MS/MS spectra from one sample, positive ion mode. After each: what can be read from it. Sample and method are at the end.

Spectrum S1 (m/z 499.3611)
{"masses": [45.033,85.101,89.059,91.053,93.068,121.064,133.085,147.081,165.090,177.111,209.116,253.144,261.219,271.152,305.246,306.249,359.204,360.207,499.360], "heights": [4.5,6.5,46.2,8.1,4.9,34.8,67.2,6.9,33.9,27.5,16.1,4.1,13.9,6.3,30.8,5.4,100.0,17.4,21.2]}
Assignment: C28H51O7+; most likely C28H50O7 as [M+H]+. No structure assigned. Retention 10.4 min.
Peak formulas, by exact mass: 45.033 C2H5O+ | 85.101 C6H13+ | 91.053 C7H7+ | 121.064 C8H9O+ | 165.090 C10H13O2+ | 209.116 C12H17O3+ | 261.219 C18H29O+ | 271.152 C14H23O5+ | 305.246 C20H33O2+ (loss of C8H18O5) | 359.204 C18H31O7+ (loss of C10H20) | 499.360 C28H51O7+ precursor
Ranked candidates for C28H50O7 [M+H]+: CCCCCCCCCCc1ccc(OCCOCCOCCOCCOCCOCCO)cc1: 43% | none of these: 57%

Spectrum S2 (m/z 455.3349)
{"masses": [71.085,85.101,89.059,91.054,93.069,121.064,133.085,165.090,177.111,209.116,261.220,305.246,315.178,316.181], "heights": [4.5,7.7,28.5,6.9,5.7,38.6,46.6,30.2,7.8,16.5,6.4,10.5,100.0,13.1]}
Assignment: C26H47O6+; most likely C26H46O6 as [M+H]+. No structure assigned. Retention 10.4 min.
Peak formulas, by exact mass: 71.085 C5H11+ | 85.101 C6H13+ | 91.054 C7H7+ | 93.069 C7H9+ | 121.064 C8H9O+ | 165.090 C10H13O2+ | 209.116 C12H17O3+ | 261.220 C18H29O+ (loss of C8H18O5) | 305.246 C20H33O2+ (loss of C6H14O4) | 315.178 C16H27O6+ (loss of C10H20)

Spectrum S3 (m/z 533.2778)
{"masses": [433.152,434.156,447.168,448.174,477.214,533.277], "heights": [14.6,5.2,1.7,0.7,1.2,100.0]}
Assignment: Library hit: 2-Anilino-3-methyl-6-(dibutylamino)fluoran; C35H36N2O3; [M+H]+; CCCCN(CCCC)c1ccc2c(c1)Oc1cc(C)c(Nc3ccccc3)cc1C21OC(=O)c2ccccc21. Retention 10.5 min.
Peak formulas, by exact mass: 433.152 C28H21N2O3+ (loss of C7H16) | 447.168 C29H23N2O3+ (loss of C6H14) | 477.214 C31H29N2O3+ (loss of C4H8) | 533.277 C35H37N2O3+ precursor

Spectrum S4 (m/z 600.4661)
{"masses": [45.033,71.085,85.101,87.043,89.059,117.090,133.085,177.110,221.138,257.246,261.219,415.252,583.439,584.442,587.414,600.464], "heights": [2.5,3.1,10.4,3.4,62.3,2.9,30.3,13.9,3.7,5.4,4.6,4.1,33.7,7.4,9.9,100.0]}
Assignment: Tentative: Polidocanol (C30H62O10, [M+NH4]+), CCCCCCCCCCCCOCCOCCOCCOCCOCCOCCOCCOCCOCCO, or a close isomer. The spectrum does not place double bonds or branches. Retention 10.5 min.
Peak formulas, by exact mass: 45.033 C2H5O+ | 71.085 C5H11+ | 85.101 C6H13+ | 87.043 C4H7O2+ | 89.059 C4H9O2+ | 117.090 C6H13O2+ | 133.085 C6H13O3+ | 177.110 C8H17O4+ | 221.138 C10H21O5+ | 257.246 C16H33O2+ | 415.252 C18H39O10+ (loss of C12H27N) | 583.439 C30H63O10+ (loss of NH3) | 600.464 C30H66NO10+ precursor

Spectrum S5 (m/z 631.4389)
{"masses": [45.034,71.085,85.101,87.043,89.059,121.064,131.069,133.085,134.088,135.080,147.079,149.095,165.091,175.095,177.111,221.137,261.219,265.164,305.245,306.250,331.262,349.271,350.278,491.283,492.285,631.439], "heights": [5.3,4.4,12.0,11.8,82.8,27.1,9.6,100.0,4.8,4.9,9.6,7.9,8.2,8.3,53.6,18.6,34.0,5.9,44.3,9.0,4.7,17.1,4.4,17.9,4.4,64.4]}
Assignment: C34H63O10+; most likely C34H62O10 as [M+H]+. No structure assigned. Retention 10.5 min.
Peak formulas, by exact mass: 45.034 C2H5O+ | 71.085 C5H11+ | 85.101 C6H13+ | 87.043 C4H7O2+ | 121.064 C8H9O+ | 131.069 C6H11O3+ | 135.080 C9H11O+ | 147.079 C10H11O+ | 149.095 C10H13O+ | 165.091 C10H13O2+ | 175.095 C8H15O4+ | 261.219 C18H29O+ | 265.164 C12H25O6+ | 305.245 C20H33O2+ | 331.262 C22H35O2+ | 349.271 C22H37O3+ | 491.283 C24H43O10+ (loss of C10H20) | 631.439 C34H63O10+ precursor
Ranked candidates for C34H62O10 [M+H]+: CCCCCCCCCCc1ccc(OCCOCCOCCOCCOCCOCCOCCOCCOCCO)cc1 (in silico): 10% | none of these: 90%

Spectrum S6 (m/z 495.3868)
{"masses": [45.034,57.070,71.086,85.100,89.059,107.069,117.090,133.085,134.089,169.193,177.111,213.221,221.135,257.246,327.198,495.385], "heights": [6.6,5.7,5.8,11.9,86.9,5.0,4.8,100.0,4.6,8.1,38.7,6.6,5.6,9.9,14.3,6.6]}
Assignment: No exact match. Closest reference: Laureth-5, CCCCCCCCCCCCOCCOCCOCCOCCOCCO ([M+H]+ 407.3367), shifted by +88.0524 (+C4H8O2). That gives C26H54O8 ([M+H]+). The formula is firmer than the structure. Retention 10.5 min.
Peak formulas, by exact mass: 45.034 C2H5O+ | 57.070 C4H9+ | 71.086 C5H11+ | 85.100 C6H13+ | 89.059 C4H9O2+ | 117.090 C6H13O2+ | 133.085 C6H13O3+ | 177.111 C8H17O4+ | 257.246 C16H33O2+ | 327.198 C14H31O8+ (loss of C12H24) | 495.385 C26H55O8+ precursor

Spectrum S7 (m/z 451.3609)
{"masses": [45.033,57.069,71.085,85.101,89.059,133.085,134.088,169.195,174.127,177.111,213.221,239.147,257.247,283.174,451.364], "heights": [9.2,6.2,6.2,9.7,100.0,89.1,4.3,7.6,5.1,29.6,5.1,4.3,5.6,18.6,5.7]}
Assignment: Composition C24H51O7+; not identified further. Class: Organooxygen compounds. Retention 10.5 min.
Peak formulas, by exact mass: 45.033 C2H5O+ | 57.069 C4H9+ | 71.085 C5H11+ | 85.101 C6H13+ | 169.195 C12H25+ | 213.221 C14H29O+ | 239.147 C10H23O6+ | 257.247 C16H33O2+ (loss of C8H18O5) | 283.174 C12H27O7+ (loss of C12H24) | 451.364 C24H51O7+ precursor

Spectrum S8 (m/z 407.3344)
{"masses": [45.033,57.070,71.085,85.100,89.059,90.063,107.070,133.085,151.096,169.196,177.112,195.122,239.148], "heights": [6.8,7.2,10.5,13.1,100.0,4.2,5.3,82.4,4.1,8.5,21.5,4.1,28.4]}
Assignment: [M+H]+, C22H46O6, CCCCCCCCCCCCOCCOCCOCCOCCOCCO, Laureth-5 [level 2] Branching and double-bond position are not determined by this spectrum. Retention 10.5 min.
Peak formulas, by exact mass: 45.033 C2H5O+ | 57.070 C4H9+ | 71.085 C5H11+ | 85.100 C6H13+ | 151.096 C6H15O4+ | 195.122 C8H19O5+ | 239.148 C10H23O6+ (loss of C12H24)

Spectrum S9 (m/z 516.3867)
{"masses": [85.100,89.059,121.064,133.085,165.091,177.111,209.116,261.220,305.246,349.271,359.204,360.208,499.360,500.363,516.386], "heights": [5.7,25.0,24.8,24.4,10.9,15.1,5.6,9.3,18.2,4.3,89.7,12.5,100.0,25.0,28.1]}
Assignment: C28H54NO7+; most likely C28H50O7 as [M+NH4]+. No structure assigned. Retention 10.5 min.
Peak formulas, by exact mass: 85.100 C6H13+ | 121.064 C8H9O+ | 165.091 C10H13O2+ | 209.116 C12H17O3+ | 261.220 C18H29O+ | 359.204 C18H31O7+ (loss of C10H23N) | 499.360 C28H51O7+ (loss of NH3) | 516.386 C28H54NO7+ precursor
Ranked candidates for C28H50O7 [M+NH4]+: CCCCCCCCCCc1ccc(OCCOCCOCCOCCOCCOCCO)cc1: 8% | CCCCCCCC(C)(C)c1ccc(OCCOCCOCCOCCOCCOCCO)cc1 (in silico): 3% | none of these: 89%

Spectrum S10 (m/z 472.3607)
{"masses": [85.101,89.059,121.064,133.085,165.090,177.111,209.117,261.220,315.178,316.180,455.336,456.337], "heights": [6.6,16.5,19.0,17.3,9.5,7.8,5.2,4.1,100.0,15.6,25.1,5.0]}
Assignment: C26H50NO6+; most likely C26H46O6 as [M+NH4]+. No structure assigned. Class: Benzene and substituted derivatives. Retention 10.5 min.
Peak formulas, by exact mass: 85.101 C6H13+ | 121.064 C8H9O+ | 165.090 C10H13O2+ | 209.117 C12H17O3+ | 315.178 C16H27O6+ (loss of C10H23N) | 455.336 C26H47O6+ (loss of NH3)
Ranked candidates for C26H46O6 [M+NH4]+: CCCCCCCC(C)(C)c1ccc(OCCOCCOCCOCCOCCO)cc1 (in silico): 7% | CCCCCCCCCCc1ccc(OCCOCCOCCOCCOCCO)cc1 (in silico): 6% | none of these: 87%

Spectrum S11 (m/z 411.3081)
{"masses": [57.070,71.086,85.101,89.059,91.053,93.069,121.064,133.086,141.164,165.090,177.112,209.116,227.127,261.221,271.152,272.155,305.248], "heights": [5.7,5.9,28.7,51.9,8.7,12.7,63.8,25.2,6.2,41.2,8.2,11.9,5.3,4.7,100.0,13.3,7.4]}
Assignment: C24H43O5+; most likely C24H42O5 as [M+H]+. No structure assigned. Retention 10.5 min.
Peak formulas, by exact mass: 57.070 C4H9+ | 71.086 C5H11+ | 85.101 C6H13+ | 93.069 C7H9+ | 121.064 C8H9O+ | 141.164 C10H21+ | 165.090 C10H13O2+ | 209.116 C12H17O3+ | 227.127 C12H19O4+ (loss of C12H24O) | 261.221 C18H29O+ (loss of C6H14O4) | 271.152 C14H23O5+ (loss of C10H20)

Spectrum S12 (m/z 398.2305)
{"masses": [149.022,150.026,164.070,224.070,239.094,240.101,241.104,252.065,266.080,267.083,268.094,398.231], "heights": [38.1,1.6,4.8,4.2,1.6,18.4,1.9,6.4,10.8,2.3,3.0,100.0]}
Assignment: Neutral formula C24H31NO4 ([M+H]+); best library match Diethylamino hydroxybenzoyl hexyl benzoate, SMILES CCCCCCOC(=O)c1ccccc1C(=O)c1ccc(N(CC)CC)cc1O. Retention 10.6 min.
Peak formulas, by exact mass: 149.022 C8H5O3+ | 164.070 C9H10NO2+ | 224.070 C14H10NO2+ (loss of C10H22O2) | 240.101 C15H14NO2+ (loss of C9H18O2) | 268.094 C16H14NO3+ (loss of C8H18O) | 398.231 C24H32NO4+ precursor

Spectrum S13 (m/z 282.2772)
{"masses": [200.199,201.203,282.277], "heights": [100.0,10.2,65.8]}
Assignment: C18H36NO+; most likely C18H35NO as [M+H]+. No structure assigned. Retention 10.6 min.
Peak formulas, by exact mass: 200.199 C12H26NO+ (loss of C6H10) | 282.277 C18H36NO+ precursor
Ranked candidates for C18H35NO [M+H]+: N-cyclohexyldodecanamide, CCCCCCCCCCCC(=O)NC1CCCCC1: 46% | none of these: 54%

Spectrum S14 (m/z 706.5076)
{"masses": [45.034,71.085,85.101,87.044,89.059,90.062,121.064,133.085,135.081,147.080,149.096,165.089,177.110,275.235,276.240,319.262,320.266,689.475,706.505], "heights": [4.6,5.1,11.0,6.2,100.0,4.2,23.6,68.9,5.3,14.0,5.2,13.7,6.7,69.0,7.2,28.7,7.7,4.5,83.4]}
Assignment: C37H72NO11+; most likely C37H68O11 as [M+NH4]+. No structure assigned. Retention 10.7 min.
Peak formulas, by exact mass: 45.034 C2H5O+ | 71.085 C5H11+ | 85.101 C6H13+ | 87.044 C4H7O2+ | 121.064 C8H9O+ | 135.081 C9H11O+ | 147.080 C10H11O+ | 149.096 C10H13O+ | 165.089 C10H13O2+ | 275.235 C19H31O+ | 319.262 C21H35O2+ | 706.505 C37H72NO11+ precursor
Ranked candidates for C37H68O11 [M+NH4]+: CCCCCCCCCCCc1ccc(OCCOCCOCCOCCOCCOCCOCCOCCOCCOCCO)cc1 (in silico): 15% | none of these: 85%

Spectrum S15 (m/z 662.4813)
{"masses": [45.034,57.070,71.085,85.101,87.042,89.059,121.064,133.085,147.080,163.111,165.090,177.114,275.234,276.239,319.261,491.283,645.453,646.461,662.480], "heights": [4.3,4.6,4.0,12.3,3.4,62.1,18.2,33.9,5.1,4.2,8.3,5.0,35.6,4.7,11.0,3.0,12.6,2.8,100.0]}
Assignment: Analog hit: Nonoxynol-9 | CCCCCCCCCc1ccc(OCCOCCOCCOCCOCCOCCOCCOCCOCCO)cc1 | [M+NH4]+ | delta +28.0313 | +C2H4. That gives C35H64O10 ([M+NH4]+). The scaffold is a hypothesis. Retention 10.7 min.
Peak formulas, by exact mass: 57.070 C4H9+ | 71.085 C5H11+ | 85.101 C6H13+ | 121.064 C8H9O+ | 147.080 C10H11O+ | 163.111 C11H15O+ | 165.090 C10H13O2+ | 275.234 C19H31O+ | 319.261 C21H35O2+ | 491.283 C24H43O10+ (loss of C11H25N) | 645.453 C35H65O10+ (loss of NH3) | 662.480 C35H68NO10+ precursor

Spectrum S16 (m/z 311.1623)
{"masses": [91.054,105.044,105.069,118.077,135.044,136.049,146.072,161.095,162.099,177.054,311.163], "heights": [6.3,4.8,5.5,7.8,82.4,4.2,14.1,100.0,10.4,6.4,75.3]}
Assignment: [M+H]+ of Avobenzone (C20H22O3); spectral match. COc1ccc(C(=O)CC(=O)c2ccc(C(C)(C)C)cc2)cc1. Retention 10.7 min.
Peak formulas, by exact mass: 91.054 C7H7+ | 105.069 C8H9+ | 135.044 C8H7O2+ methylenedioxybenzyl or methoxybenzoyl | 146.072 C10H10O+• | 161.095 C11H13O+ (loss of C9H10O2) | 177.054 C10H9O3+ (loss of C10H14) | 311.163 C20H23O3+ precursor

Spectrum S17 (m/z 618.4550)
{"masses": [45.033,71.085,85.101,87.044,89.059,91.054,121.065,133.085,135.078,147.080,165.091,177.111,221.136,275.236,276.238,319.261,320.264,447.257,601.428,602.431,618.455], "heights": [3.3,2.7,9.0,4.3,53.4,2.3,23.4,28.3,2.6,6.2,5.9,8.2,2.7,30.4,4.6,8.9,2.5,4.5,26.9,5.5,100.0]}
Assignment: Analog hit: Nonoxynol-9 | CCCCCCCCCc1ccc(OCCOCCOCCOCCOCCOCCOCCOCCOCCO)cc1 | [M+NH4]+ | delta -15.9949 | -O. Likely C33H60O9, observed as [M+NH4]+. Suggests one oxygen fewer (a deoxy form). The scaffold is a hypothesis. Retention 10.7 min.
Peak formulas, by exact mass: 71.085 C5H11+ | 85.101 C6H13+ | 87.044 C4H7O2+ | 91.054 C7H7+ | 121.065 C8H9O+ | 147.080 C10H11O+ | 165.091 C10H13O2+ | 275.236 C19H31O+ | 319.261 C21H35O2+ | 601.428 C33H61O9+ (loss of NH3) | 618.455 C33H64NO9+ precursor

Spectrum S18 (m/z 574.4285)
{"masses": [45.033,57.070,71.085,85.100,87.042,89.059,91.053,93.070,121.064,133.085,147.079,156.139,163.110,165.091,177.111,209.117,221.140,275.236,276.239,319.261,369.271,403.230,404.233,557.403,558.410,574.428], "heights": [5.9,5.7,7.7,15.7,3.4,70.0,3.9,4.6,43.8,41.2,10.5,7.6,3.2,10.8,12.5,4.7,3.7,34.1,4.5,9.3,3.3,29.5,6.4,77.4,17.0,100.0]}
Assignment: C31H60NO8+; most likely C31H56O8 as [M+NH4]+. No structure assigned. Retention 10.7 min.
Peak formulas, by exact mass: 45.033 C2H5O+ | 57.070 C4H9+ | 71.085 C5H11+ | 85.100 C6H13+ | 91.053 C7H7+ | 93.070 C7H9+ | 121.064 C8H9O+ | 147.079 C10H11O+ | 163.110 C11H15O+ | 165.091 C10H13O2+ | 209.117 C12H17O3+ | 275.236 C19H31O+ | 403.230 C20H35O8+ (loss of C11H25N) | 557.403 C31H57O8+ (loss of NH3) | 574.428 C31H60NO8+ precursor
Ranked candidates for C31H56O8 [M+NH4]+: CCCCCCCCCCCc1ccc(OCCOCCOCCOCCOCCOCCOCCO)cc1 (in silico): 15% | none of these: 85%

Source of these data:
Sample origin: Streptomyces sp. BRA-346
Acquired on: ESI-qQTOF Impact II
Study design: Streptomyces sp. BRA-346 was grown in A1 medium with chemical elicitors (ampicillin, sodium butyrate, procaine) or without, to test effects on secondary metabolism, especially epoxyketone peptides. Ethyl acetate extracts were profiled by UPLC-MS/MS with blank medium and DMSO controls.
Preparation in this study: Ethyl acetate extraction of 7-day cultures in A1 medium, resuspended in DMSO; BEH C18 UPLC, Bruker Impact II qTOF, positive mode, data-dependent MS/MS.
Treatment: no elicitor
Extract: ethyl acetate crude extract
Method: positive mode UPLC-MS/MS
Title: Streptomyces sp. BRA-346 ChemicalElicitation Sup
